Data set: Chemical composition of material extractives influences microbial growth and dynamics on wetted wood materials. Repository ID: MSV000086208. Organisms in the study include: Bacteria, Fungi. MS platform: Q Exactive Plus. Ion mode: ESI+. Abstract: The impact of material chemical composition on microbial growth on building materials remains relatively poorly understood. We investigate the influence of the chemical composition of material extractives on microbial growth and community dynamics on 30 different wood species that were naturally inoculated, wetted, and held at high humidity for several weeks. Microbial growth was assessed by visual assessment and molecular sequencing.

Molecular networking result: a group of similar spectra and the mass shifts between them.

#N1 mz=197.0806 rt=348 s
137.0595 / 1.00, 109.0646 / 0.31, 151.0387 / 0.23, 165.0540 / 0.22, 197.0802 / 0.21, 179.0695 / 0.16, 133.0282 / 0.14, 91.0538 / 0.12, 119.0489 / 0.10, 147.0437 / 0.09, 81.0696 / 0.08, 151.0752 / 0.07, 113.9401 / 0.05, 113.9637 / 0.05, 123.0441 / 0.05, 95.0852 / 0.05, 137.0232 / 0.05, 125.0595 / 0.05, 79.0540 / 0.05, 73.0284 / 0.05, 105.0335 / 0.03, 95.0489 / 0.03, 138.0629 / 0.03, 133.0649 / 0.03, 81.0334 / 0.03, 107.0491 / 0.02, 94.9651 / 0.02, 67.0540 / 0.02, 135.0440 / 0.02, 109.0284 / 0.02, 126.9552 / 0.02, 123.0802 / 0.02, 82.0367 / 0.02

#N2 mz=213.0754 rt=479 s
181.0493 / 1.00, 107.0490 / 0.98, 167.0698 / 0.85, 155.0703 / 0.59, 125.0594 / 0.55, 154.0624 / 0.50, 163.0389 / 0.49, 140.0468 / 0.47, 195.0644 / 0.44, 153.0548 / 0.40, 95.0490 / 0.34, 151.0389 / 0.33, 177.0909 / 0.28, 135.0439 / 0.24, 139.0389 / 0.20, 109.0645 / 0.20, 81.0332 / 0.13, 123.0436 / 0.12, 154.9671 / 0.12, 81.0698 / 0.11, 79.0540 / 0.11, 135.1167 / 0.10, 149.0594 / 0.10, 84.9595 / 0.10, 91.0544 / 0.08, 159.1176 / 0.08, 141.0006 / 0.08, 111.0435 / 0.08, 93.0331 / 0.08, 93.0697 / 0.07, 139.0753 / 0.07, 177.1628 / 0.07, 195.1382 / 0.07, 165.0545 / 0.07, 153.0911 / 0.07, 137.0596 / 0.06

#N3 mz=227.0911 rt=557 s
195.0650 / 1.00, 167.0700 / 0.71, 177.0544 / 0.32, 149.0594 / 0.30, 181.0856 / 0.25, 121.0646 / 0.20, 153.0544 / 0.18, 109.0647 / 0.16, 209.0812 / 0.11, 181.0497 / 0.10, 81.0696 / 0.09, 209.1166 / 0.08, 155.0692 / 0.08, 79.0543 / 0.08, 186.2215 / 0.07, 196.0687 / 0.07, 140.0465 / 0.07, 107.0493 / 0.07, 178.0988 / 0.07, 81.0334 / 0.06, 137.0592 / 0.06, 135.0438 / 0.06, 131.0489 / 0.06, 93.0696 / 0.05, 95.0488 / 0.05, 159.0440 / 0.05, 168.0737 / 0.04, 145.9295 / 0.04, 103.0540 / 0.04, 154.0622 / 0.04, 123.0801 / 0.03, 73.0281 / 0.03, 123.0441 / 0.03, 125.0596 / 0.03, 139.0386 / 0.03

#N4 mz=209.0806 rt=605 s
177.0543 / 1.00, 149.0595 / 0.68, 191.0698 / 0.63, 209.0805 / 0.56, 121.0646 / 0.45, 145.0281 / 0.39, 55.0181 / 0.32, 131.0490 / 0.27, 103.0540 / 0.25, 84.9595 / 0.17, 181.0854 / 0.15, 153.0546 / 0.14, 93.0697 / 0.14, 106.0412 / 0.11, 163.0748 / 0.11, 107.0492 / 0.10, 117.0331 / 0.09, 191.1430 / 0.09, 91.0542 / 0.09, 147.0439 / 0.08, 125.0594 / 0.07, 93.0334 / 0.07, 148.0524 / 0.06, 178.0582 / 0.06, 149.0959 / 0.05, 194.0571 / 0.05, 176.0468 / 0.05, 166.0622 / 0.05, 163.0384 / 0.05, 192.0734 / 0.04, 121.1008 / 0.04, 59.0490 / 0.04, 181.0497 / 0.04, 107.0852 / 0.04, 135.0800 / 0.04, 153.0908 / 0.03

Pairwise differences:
N4 vs N1: delta m/z 12.0000, +C
N3 vs N1: delta m/z 30.0105, +CH2O
N3 vs N2: delta m/z 14.0157, +CH2

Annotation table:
N4: Fragments: 191.0698 C11H11O3+, 177.0543 C10H9O3+, 149.0595 C9H9O2+. [M+H]+ of C11H12O4. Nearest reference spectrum Sinapaldehyde, COc1cc(C=CC=O)cc(OC)c1O; the fit is partial, so an isomer is as likely. Class: Benzenoids > Phenols.
N1: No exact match. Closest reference: 1-(2,4-dihydroxy-5-methylphenyl)-2-(4-methylphenoxy)ethanone, Cc1ccc(OCC(=O)c2cc(C)c(O)cc2O)cc1 ([M+H]+ 273.1121), shifted by -76.0313 (-C6H4). Formula C10H12O4, [M+H]+. The scaffold is a hypothesis.
N3: Likely formula C11H14O5 ([M+H]+, ion C11H15O5+).
N2: Peaks explained: 181.0493 C9H9O4+, 167.0698 C9H11O3+, 163.0389 C9H7O3+, 155.0703 C8H11O3+, 125.0594 C7H9O2+, 107.0490 C7H7O+. Ion formula C10H13O5+; adduct and structure open. Confidence 1.00.
